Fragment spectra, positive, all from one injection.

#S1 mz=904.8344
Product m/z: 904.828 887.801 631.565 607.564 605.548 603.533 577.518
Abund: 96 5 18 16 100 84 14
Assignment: triacylglycerol; TG 54:2; C57H106O6; [M+NH4]+. RT 10.9 min.
Peaks: 577.518: C37H69O4+ | 603.533: C39H71O4+ | 605.548: C39H73O4+ | 607.564: C39H75O4+ | 631.565: C41H75O4+ | 887.801: C57H107O6+ loss of NH3 | 904.828: C57H110NO6+ precursor

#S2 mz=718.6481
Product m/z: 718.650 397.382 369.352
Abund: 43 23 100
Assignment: Fragments are those of a cholesteryl ester. Mass fits CE 22:4, C49H80O2, as [M+NH4]+. RT 10.9 min.
Peaks: 369.352: C27H45+ | 397.382: C29H49+ | 718.650: C49H84NO2+ precursor

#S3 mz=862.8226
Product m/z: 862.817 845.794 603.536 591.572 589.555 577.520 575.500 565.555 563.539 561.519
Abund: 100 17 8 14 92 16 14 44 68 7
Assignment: Tentative: TG O-52:2 (C55H104O5, [M+NH4]+). Compound class: ether triacylglycerol. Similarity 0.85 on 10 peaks. RT 11.1 min.
Peaks: 563.539: C37H71O3+ | 565.555: C37H73O3+ | 589.555: C39H73O3+ | 862.817: C55H108NO5+ precursor

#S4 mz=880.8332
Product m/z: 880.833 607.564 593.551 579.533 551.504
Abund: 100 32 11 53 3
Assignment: triacylglycerol; TG 52:0; C55H106O6; [M+NH4]+. RT 11.1 min.
Peaks: 551.504: C35H67O4+ | 579.533: C37H71O4+ | 593.551: C38H73O4+ | 607.564: C39H75O4+ | 880.833: C55H110NO6+ precursor

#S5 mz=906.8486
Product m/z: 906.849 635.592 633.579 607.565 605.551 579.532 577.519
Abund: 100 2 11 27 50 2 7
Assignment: Lipid: TG 54:1 (C57H108O6, [M+NH4]+). Sum composition; the individual chains are not resolved. RT 11.1 min.
Peaks: 577.519: C37H69O4+ | 579.532: C37H71O4+ | 605.551: C39H73O4+ | 607.565: C39H75O4+ | 633.579: C41H77O4+ | 906.849: C57H112NO6+ precursor

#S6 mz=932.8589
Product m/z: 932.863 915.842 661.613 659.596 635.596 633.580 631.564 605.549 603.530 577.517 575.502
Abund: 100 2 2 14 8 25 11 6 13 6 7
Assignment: triacylglycerol; TG 56:2; C59H110O6; [M+NH4]+. RT 11.1 min.
Peaks: 575.502: C37H67O4+ | 577.517: C37H69O4+ | 603.530: C39H71O4+ | 605.549: C39H73O4+ | 631.564: C41H75O4+ | 633.580: C41H77O4+ | 635.596: C41H79O4+ | 659.596: C43H79O4+ | 661.613: C43H81O4+ | 915.842: C59H111O6+ loss of NH3 | 932.863: C59H114NO6+ precursor

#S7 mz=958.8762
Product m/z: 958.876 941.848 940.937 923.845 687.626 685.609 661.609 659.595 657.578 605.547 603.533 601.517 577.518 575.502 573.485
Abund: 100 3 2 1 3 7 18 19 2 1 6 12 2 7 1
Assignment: Lipid: TG 58:3 (C61H112O6, [M+NH4]+). RT 11.2 min.
Peaks: 573.485: C37H65O4+ | 575.502: C37H67O4+ | 577.518: C37H69O4+ | 601.517: C39H69O4+ | 603.533: C39H71O4+ | 605.547: C39H73O4+ | 657.578: C43H77O4+ | 659.595: C43H79O4+ | 661.609: C43H81O4+ | 685.609: C45H81O4+ | 687.626: C45H83O4+ | 923.845: C61H111O5+ loss of H2O + NH3 | 941.848: C61H113O6+ loss of NH3 | 958.876: C61H116NO6+ precursor

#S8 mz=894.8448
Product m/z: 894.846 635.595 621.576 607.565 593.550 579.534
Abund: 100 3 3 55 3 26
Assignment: [M+NH4]+ of TG 53:0, C56H108O6 (rule-based lipid annotation). Only the total of carbons and double bonds is known. RT 11.2 min.
Peaks: 579.534: C37H71O4+ | 593.550: C38H73O4+ | 607.565: C39H75O4+ | 635.595: C41H79O4+ | 894.846: C56H112NO6+ precursor

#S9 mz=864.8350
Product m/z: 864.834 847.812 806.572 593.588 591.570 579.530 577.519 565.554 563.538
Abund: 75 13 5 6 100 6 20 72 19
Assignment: Tentative composition C55H110NO5+. RT 11.3 min.
Peaks: 563.538: C37H71O3+ | 565.554: C37H73O3+ | 591.570: C39H75O3+ | 593.588: C39H77O3+ | 847.812: C55H107O5+ loss of NH3 | 864.834: C55H110NO5+ precursor

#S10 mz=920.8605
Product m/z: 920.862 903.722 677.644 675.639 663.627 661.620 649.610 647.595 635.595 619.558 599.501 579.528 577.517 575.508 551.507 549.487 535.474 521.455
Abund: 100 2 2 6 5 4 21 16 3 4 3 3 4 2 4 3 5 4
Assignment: Level 3: TG 55:1 | C58H110O6 | [M+NH4]+. RT 11.3 min.
Peaks: 521.455: C33H61O4+ | 535.474: C34H63O4+ | 549.487: C35H65O4+ | 551.507: C35H67O4+ | 577.517: C37H69O4+ | 635.595: C41H79O4+ | 647.595: C42H79O4+ | 649.610: C42H81O4+ | 661.620: C43H81O4+ | 663.627: C43H83O4+ | 677.644: C44H85O4+ | 920.862: C58H114NO6+ precursor

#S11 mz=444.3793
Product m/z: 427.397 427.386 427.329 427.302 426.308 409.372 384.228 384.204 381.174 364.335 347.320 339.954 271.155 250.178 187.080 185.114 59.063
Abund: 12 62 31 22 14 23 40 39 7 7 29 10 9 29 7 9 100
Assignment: No annotation. RT 11.3 min.

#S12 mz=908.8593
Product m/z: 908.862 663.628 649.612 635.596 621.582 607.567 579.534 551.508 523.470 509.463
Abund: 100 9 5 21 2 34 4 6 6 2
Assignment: triacylglycerol; TG 54:0; C57H110O6; [M+NH4]+. RT 11.4 min.
Peaks: 523.470: C33H63O4+ | 551.508: C35H67O4+ | 579.534: C37H71O4+ | 607.567: C39H75O4+ | 621.582: C40H77O4+ | 635.596: C41H79O4+ | 649.612: C42H81O4+ | 663.628: C43H83O4+ | 908.862: C57H114NO6+ precursor

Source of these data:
Organism: Homo sapiens
Study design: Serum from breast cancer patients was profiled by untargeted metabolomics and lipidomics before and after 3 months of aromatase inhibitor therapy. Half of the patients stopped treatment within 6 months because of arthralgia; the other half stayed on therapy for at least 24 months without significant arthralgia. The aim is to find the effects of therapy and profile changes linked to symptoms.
Time: 3 months
Treatment: aromatase inhibitor therapy
Method: positive mode
Material: serum
Clinical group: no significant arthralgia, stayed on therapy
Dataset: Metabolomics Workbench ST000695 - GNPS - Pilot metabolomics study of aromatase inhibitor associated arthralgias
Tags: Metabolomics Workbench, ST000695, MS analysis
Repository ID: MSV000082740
